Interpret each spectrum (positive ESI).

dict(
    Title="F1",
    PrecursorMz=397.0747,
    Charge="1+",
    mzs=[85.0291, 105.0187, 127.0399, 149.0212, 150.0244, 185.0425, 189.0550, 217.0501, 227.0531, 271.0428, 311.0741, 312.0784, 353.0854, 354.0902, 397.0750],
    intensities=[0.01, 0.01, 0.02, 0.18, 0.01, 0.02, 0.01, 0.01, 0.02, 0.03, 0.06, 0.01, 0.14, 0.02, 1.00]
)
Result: C15H18NaO11+; most likely C15H18O11 as [M+Na]+. No structure assigned. Confidence 0.97. Elutes at 315 s.
Chance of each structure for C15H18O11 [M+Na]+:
- Cc1occc(=O)c1OC1OC(COC(=O)CC(=O)O)C(O)C(O)C1O (in silico), p=17%
- Cc1cc(OC2OC(COC(=O)CC(=O)O)C(O)C(O)C2O)cc(=O)o1 (in silico), p=3%
- none of these, p=80%
Peak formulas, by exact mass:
- 397.0750 precursor
- 353.0854 C14H18NaO9+ (CO2 lost)
- 311.0741 C12H16NaO8+ (C3H2O3 lost)
- 271.0428 C9H12NaO8+
- 227.0531 C8H12NaO6+
- 217.0501 C12H9O4+
- 185.0425 C6H10NaO5+
- 149.0212 C6H6NaO3+
- 127.0399 C6H7O3+
- 105.0187 C3H5O4+
- 85.0291 C4H5O2+

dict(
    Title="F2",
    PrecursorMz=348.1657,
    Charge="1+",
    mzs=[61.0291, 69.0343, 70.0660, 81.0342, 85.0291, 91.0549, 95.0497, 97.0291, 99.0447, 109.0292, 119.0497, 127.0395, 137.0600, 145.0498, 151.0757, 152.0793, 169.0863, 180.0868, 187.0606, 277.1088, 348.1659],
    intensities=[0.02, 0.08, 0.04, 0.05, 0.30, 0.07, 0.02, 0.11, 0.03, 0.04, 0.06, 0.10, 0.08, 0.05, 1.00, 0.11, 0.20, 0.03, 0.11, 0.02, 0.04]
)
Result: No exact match. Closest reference: 2-Hydroxy-4-(2-hydroxyethyl)phenyl-beta-D-glucopyranoside, OCCc1ccc(OC2OC(CO)C(O)C(O)C2O)c(O)c1 ([M+NH4]+ 334.1496), shifted by +14.0157 (+CH2). (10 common, 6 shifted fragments) So [M+NH4]+ of C15H22O8. Reads as one more CH2 (methylated form or homolog). Treat the relationship as a lead only. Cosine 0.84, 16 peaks. Elutes at 316 s.
Peak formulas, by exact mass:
- 348.1659 precursor
- 277.1088 C15H17O5+ (H9NO3 lost)
- 180.0868 C6H14NO5+
- 169.0863 C9H13O3+
- 151.0757 C9H11O2+
- 145.0498 C6H9O4+
- 137.0600 C8H9O2+
- 127.0395 C6H7O3+
- 119.0497 C8H7O+
- 99.0447 C5H7O2+
- 97.0291 C5H5O2+
- 95.0497 C6H7O+
- 91.0549 C7H7+
- 85.0291 C4H5O2+
- 81.0342 C5H5O+
- 69.0343 C4H5O+
- 61.0291 C2H5O2+

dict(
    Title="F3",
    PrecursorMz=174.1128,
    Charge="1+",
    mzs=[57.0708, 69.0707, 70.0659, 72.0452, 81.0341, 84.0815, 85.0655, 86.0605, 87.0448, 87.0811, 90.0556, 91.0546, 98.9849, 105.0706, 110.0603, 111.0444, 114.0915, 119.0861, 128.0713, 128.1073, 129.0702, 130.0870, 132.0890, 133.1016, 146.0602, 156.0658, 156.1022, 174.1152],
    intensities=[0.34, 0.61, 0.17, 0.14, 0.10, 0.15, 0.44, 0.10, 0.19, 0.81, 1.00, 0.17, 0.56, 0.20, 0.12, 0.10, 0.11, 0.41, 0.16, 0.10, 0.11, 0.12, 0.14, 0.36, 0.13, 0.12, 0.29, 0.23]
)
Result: C8H16NO3+; most likely C8H15NO3 as [M+H]+. No structure assigned. Confidence 0.96. Elutes at 313 s.
Peak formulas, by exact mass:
- 174.1152 precursor
- 156.1022 C8H14NO2+ (H2O lost)
- 130.0870 C6H12NO2+ (C2H4O lost)
- 128.1073 C7H14NO+ (CH2O2 lost)
- 128.0713 C6H10NO2+ (C2H6O lost)
- 114.0915 C6H12NO+ (C2H4O2 lost)
- 111.0444 C6H7O2+ (C2H9NO lost)
- 110.0603 C6H8NO+ (C2H8O2 lost)
- 91.0546 C7H7+ (CH9NO3 lost)
- 90.0556 C3H8NO2+ (C5H8O lost)
- 87.0811 C5H11O+ (C3H5NO2 lost)
- 87.0448 C4H7O2+ (C4H9NO lost)
- 86.0605 C4H8NO+ (C4H8O2 lost)
- 85.0655 C5H9O+ (C3H7NO2 lost)
- 84.0815 C5H10N+ (C3H6O3 lost)
- 81.0341 C5H5O+ (C3H11NO2 lost)
- 72.0452 C3H6NO+
- 70.0659 C4H8N+
- 69.0707 C5H9+
- 57.0708 C4H9+

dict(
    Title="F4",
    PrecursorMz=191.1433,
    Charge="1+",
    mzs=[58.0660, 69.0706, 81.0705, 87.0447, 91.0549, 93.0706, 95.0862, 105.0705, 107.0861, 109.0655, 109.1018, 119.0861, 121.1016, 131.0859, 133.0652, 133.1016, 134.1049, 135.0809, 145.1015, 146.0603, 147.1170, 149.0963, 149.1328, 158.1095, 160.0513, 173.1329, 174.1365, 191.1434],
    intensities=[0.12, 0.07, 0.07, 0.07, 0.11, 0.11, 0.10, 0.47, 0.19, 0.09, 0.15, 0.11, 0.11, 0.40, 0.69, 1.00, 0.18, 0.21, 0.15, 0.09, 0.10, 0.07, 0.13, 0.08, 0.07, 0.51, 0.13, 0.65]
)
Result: Ion formula C13H19O+; adduct and structure open. Confidence 1.00. Elutes at 312 s.
Chance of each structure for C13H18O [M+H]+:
- 4-(2,6,6-trimethylcyclohex-2-en-1-ylidene)but-3-en-2-one, CC(=O)C=C=C1C(C)=CCCC1(C)C, p=10%
- 4-(2,4,4-trimethylcyclohexa-1,5-dien-1-yl)but-3-en-2-one, CC(=O)C=CC1=C(C)CC(C)(C)C=C1, p=4%
- none of these, p=86%
Peak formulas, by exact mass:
- 191.1434 precursor
- 173.1329 C13H17+ (H2O lost)
- 149.1328 C11H17+ (C2H2O lost)
- 149.0963 C10H13O+ (C3H6 lost)
- 147.1170 C11H15+ (C2H4O lost)
- 145.1015 C11H13+ (C2H6O lost)
- 135.0809 C9H11O+ (C4H8 lost)
- 133.1016 C10H13+ (C3H6O lost)
- 133.0652 C9H9O+ (C4H10 lost)
- 131.0859 C10H11+ (C3H8O lost)
- 121.1016 C9H13+ (C4H6O lost)
- 119.0861 C9H11+ (C4H8O lost)
- 109.1018 C8H13+ (C5H6O lost)
- 109.0655 C7H9O+ (C6H10 lost)
- 107.0861 C8H11+ (C5H8O lost)
- 105.0705 C8H9+ (C5H10O lost)
- 95.0862 C7H11+ (C6H8O lost)
- 93.0706 C7H9+ (C6H10O lost)
- 91.0549 C7H7+
- 81.0705 C6H9+
- 69.0706 C5H9+

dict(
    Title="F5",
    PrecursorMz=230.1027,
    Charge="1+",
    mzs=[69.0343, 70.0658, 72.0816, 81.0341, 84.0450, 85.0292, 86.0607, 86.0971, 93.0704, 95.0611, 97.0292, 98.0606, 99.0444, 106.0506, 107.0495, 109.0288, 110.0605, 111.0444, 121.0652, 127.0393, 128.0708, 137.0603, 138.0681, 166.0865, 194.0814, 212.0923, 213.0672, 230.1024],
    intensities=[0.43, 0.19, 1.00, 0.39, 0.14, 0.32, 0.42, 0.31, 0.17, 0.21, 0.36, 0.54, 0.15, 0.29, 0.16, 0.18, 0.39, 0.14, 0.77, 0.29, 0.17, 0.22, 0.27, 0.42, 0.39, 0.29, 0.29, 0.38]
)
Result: Ion formula C10H16NO5+; adduct and structure open. Confidence 0.99. Elutes at 314 s.
Peak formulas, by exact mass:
- 230.1024 precursor
- 212.0923 C10H14NO4+ (H2O lost)
- 194.0814 C10H12NO3+ (2 H2O lost)
- 166.0865 C9H12NO2+ (CH2O2 + H2O lost)
- 138.0681 C8H10O2+•
- 137.0603 C8H9O2+ (C2H7NO3 lost)
- 128.0708 C6H10NO2+
- 127.0393 C6H7O3+
- 121.0652 C8H9O+
- 111.0444 C6H7O2+
- 110.0605 C6H8NO+
- 109.0288 C6H5O2+
- 107.0495 C7H7O+
- 106.0506 C3H8NO3+
- 99.0444 C5H7O2+
- 98.0606 C5H8NO+
- 97.0292 C5H5O2+
- 93.0704 C7H9+
- 86.0971 C5H12N+
- 86.0607 C4H8NO+
- 85.0292 C4H5O2+
- 84.0450 C4H6NO+
- 81.0341 C5H5O+
- 72.0816 C4H10N+
- 70.0658 C4H8N+
- 69.0343 C4H5O+

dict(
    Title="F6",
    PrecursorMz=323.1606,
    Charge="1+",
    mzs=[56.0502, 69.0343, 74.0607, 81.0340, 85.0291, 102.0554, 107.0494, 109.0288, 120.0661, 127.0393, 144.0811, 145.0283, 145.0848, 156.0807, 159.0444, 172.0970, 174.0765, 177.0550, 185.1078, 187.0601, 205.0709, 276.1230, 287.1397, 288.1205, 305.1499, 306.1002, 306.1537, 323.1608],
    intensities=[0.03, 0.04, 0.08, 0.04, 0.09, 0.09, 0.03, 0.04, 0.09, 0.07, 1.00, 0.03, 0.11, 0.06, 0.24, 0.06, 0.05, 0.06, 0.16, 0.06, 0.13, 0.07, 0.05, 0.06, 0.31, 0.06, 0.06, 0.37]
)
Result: C16H23N2O5+; most likely C16H22N2O5 as [M+H]+. No structure assigned. Confidence 0.94. Elutes at 310 s.
Peak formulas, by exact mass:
- 323.1608 precursor
- 305.1499 C16H21N2O4+ (H2O lost)
- 287.1397 C16H19N2O3+ (2 H2O lost)
- 187.0601 C8H11O5+
- 185.1078 C12H13N2+
- 177.0550 C10H9O3+
- 174.0765 C7H12NO4+
- 172.0970 C8H14NO3+
- 159.0444 C10H7O2+
- 156.0807 C11H10N+
- 144.0811 C10H10N+
- 127.0393 C6H7O3+
- 120.0661 C4H10NO3+
- 109.0288 C6H5O2+
- 102.0554 C4H8NO2+
- 85.0291 C4H5O2+
- 74.0607 C3H8NO+
- 69.0343 C4H5O+

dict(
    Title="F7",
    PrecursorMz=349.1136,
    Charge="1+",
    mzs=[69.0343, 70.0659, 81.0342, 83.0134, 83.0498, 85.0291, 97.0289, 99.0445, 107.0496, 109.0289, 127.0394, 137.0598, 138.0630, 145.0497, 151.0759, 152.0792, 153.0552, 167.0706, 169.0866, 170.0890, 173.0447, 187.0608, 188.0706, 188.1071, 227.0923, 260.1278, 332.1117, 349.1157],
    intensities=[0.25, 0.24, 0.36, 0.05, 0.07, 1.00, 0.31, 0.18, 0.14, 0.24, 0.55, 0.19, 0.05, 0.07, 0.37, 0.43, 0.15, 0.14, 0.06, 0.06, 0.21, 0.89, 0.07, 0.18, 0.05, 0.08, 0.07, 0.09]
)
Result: Formula only (level 4): C14H20O10, [M+H]+. Elutes at 315 s.
Peak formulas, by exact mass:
- 349.1157 precursor
- 227.0923 C11H15O5+
- 187.0608 C8H11O5+
- 173.0447 C7H9O5+
- 169.0866 C9H13O3+
- 167.0706 C9H11O3+
- 153.0552 C8H9O3+
- 151.0759 C9H11O2+
- 145.0497 C6H9O4+
- 137.0598 C8H9O2+
- 127.0394 C6H7O3+
- 109.0289 C6H5O2+
- 107.0496 C7H7O+
- 99.0445 C5H7O2+
- 97.0289 C5H5O2+
- 85.0291 C4H5O2+
- 83.0498 C5H7O+
- 83.0134 C4H3O2+
- 81.0342 C5H5O+
- 69.0343 C4H5O+

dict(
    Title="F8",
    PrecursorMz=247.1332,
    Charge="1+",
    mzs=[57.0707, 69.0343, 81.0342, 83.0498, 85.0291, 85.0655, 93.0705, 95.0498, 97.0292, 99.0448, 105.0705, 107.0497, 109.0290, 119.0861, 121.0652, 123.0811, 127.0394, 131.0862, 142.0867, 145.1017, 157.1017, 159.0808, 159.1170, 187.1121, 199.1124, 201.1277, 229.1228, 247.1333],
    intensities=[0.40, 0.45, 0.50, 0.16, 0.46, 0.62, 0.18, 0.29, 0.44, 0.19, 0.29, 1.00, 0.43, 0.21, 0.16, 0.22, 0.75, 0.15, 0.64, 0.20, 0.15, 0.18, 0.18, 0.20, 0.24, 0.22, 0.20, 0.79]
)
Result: Ion formula C15H19O3+; adduct and structure open. Confidence 1.00. Elutes at 310 s.
Peak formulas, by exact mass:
- 247.1333 precursor
- 229.1228 C15H17O2+ (H2O lost)
- 201.1277 C14H17O+ (CH2O2 lost)
- 199.1124 C14H15O+ (CH4O2 lost)
- 187.1121 C13H15O+ (C2H4O2 lost)
- 159.1170 C12H15+ (C3H4O3 lost)
- 159.0808 C11H11O+ (C4H8O2 lost)
- 157.1017 C12H13+ (C3H6O3 lost)
- 145.1017 C11H13+
- 131.0862 C10H11+
- 127.0394 C6H7O3+
- 123.0811 C8H11O+
- 121.0652 C8H9O+
- 119.0861 C9H11+
- 109.0290 C6H5O2+
- 107.0497 C7H7O+
- 105.0705 C8H9+
- 99.0448 C5H7O2+
- 97.0292 C5H5O2+
- 95.0498 C6H7O+
- 93.0705 C7H9+
- 85.0655 C5H9O+
- 85.0291 C4H5O2+
- 83.0498 C5H7O+
- 81.0342 C5H5O+
- 69.0343 C4H5O+
- 57.0707 C4H9+

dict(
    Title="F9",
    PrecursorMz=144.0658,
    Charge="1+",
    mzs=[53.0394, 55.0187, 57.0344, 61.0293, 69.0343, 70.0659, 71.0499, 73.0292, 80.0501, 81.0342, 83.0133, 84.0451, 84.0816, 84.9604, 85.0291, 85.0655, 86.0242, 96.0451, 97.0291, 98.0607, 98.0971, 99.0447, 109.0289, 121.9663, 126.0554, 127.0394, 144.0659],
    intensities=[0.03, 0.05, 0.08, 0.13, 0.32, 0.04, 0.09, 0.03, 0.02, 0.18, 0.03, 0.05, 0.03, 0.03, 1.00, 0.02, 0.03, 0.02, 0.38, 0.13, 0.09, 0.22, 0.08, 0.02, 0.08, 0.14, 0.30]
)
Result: Ion formula C6H10NO3+; adduct and structure open. Confidence 0.99. Elutes at 314 s.
Peak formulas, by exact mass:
- 144.0659 precursor
- 127.0394 C6H7O3+ (NH3 lost)
- 126.0554 C6H8NO2+ (H2O lost)
- 109.0289 C6H5O2+ (H2O + NH3 lost)
- 99.0447 C5H7O2+ (CH3NO lost)
- 98.0607 C5H8NO+ (CH2O2 lost)
- 97.0291 C5H5O2+ (CH5NO lost)
- 85.0291 C4H5O2+ (C2H5NO lost)
- 84.0451 C4H6NO+ (C2H4O2 lost)
- 81.0342 C5H5O+ (CH5NO2 lost)
- 71.0499 C4H7O+ (C2H3NO2 lost)
- 70.0659 C4H8N+ (C2H2O3 lost)
- 69.0343 C4H5O+ (C2H5NO2 lost)
- 61.0293 C2H5O2+ (C4H5NO lost)
- 57.0344 C3H5O+ (C3H5NO2 lost)
- 55.0187 C3H3O+ (C3H7NO2 lost)

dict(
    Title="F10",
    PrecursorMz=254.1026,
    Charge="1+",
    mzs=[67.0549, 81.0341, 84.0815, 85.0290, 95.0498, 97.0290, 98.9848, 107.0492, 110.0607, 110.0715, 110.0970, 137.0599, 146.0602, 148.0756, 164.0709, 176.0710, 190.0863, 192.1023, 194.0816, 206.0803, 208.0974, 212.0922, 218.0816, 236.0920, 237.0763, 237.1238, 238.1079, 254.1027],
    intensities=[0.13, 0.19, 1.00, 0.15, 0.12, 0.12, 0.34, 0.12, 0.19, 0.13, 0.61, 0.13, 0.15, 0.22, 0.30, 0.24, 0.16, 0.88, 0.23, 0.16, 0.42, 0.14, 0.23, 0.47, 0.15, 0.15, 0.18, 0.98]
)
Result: Ion formula C12H16NO5+; adduct and structure open. Confidence 0.99. Elutes at 310 s.
Peak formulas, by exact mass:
- 254.1027 precursor
- 237.0763 C12H13O5+ (NH3 lost)
- 236.0920 C12H14NO4+ (H2O lost)
- 218.0816 C12H12NO3+ (2 H2O lost)
- 212.0922 C10H14NO4+ (C2H2O lost)
- 208.0974 C11H14NO3+ (CH2O2 lost)
- 194.0816 C10H12NO3+ (C2H4O2 lost)
- 192.1023 C11H14NO2+ (CH2O3 lost)
- 190.0863 C11H12NO2+ (CH2O2 + H2O lost)
- 176.0710 C10H10NO2+ (C2H6O3 lost)
- 164.0709 C9H10NO2+ (C3H6O3 lost)
- 148.0756 C9H10NO+
- 146.0602 C9H8NO+
- 137.0599 C8H9O2+
- 110.0970 C7H12N+
- 110.0607 C6H8NO+
- 107.0492 C7H7O+
- 97.0290 C5H5O2+
- 95.0498 C6H7O+
- 85.0290 C4H5O2+
- 84.0815 C5H10N+
- 81.0341 C5H5O+
- 67.0549 C5H7+

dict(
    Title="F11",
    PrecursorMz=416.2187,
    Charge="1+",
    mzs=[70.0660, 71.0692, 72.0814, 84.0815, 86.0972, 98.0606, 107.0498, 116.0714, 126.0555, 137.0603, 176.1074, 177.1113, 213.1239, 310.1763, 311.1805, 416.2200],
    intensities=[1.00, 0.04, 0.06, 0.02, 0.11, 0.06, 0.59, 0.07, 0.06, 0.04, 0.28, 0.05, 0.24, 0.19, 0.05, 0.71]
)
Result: C22H30N3O5+; most likely C22H29N3O5 as [M+H]+. No structure assigned. Class: Carboxylic acids and derivatives. Confidence 0.97. Elutes at 313 s.
Chance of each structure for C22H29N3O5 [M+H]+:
- O=C(O)C1CCCN1C(=O)C1CCCN1C(=O)C1CCCN1Cc1ccccc1O (in silico), p=9%
- O=C(O)C1CCCN1C(=O)C1CCCN1C(=O)C1CCCN1Cc1ccc(O)cc1 (in silico), p=3%
- none of these, p=88%
Peak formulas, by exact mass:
- 416.2200 precursor
- 213.1239 C10H17N2O3+
- 176.1074 C11H14NO+
- 126.0555 C6H8NO2+
- 116.0714 C5H10NO2+
- 107.0498 C7H7O+
- 98.0606 C5H8NO+
- 86.0972 C5H12N+
- 72.0814 C4H10N+
- 70.0660 C4H8N+

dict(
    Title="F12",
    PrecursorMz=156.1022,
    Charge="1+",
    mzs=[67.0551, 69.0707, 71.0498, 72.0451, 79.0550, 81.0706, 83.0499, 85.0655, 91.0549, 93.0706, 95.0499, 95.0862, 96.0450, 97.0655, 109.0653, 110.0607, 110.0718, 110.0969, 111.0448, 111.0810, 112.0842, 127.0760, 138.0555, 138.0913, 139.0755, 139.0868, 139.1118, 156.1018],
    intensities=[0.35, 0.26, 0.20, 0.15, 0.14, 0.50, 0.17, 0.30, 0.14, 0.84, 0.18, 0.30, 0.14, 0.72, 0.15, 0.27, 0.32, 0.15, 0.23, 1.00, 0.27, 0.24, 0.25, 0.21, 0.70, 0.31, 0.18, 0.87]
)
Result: Ion formula C8H14NO2+; adduct and structure open. Confidence 0.99. Elutes at 314 s.
Peak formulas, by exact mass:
- 156.1018 precursor
- 139.0755 C8H11O2+ (NH3 lost)
- 138.0913 C8H12NO+ (H2O lost)
- 127.0760 C7H11O2+ (CH3N lost)
- 111.0810 C7H11O+ (CH3NO lost)
- 111.0448 C6H7O2+ (C2H7N lost)
- 110.0969 C7H12N+ (CH2O2 lost)
- 110.0607 C6H8NO+ (C2H6O lost)
- 109.0653 C7H9O+ (CH5NO lost)
- 97.0655 C6H9O+ (C2H5NO lost)
- 96.0450 C5H6NO+ (C3H8O lost)
- 95.0862 C7H11+ (CH3NO2 lost)
- 95.0499 C6H7O+ (C2H7NO lost)
- 93.0706 C7H9+ (CH5NO2 lost)
- 91.0549 C7H7+ (CH7NO2 lost)
- 85.0655 C5H9O+ (C3H5NO lost)
- 83.0499 C5H7O+ (C3H7NO lost)
- 81.0706 C6H9+ (C2H5NO2 lost)
- 79.0550 C6H7+ (C2H7NO2 lost)
- 72.0451 C3H6NO+ (C5H8O lost)
- 71.0498 C4H7O+ (C4H7NO lost)
- 69.0707 C5H9+ (C3H5NO2 lost)
- 67.0551 C5H7+ (C3H7NO2 lost)

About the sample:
Species: Cyrtopodium glutiniferum
Instrument: Q Exactive Plus
Preparation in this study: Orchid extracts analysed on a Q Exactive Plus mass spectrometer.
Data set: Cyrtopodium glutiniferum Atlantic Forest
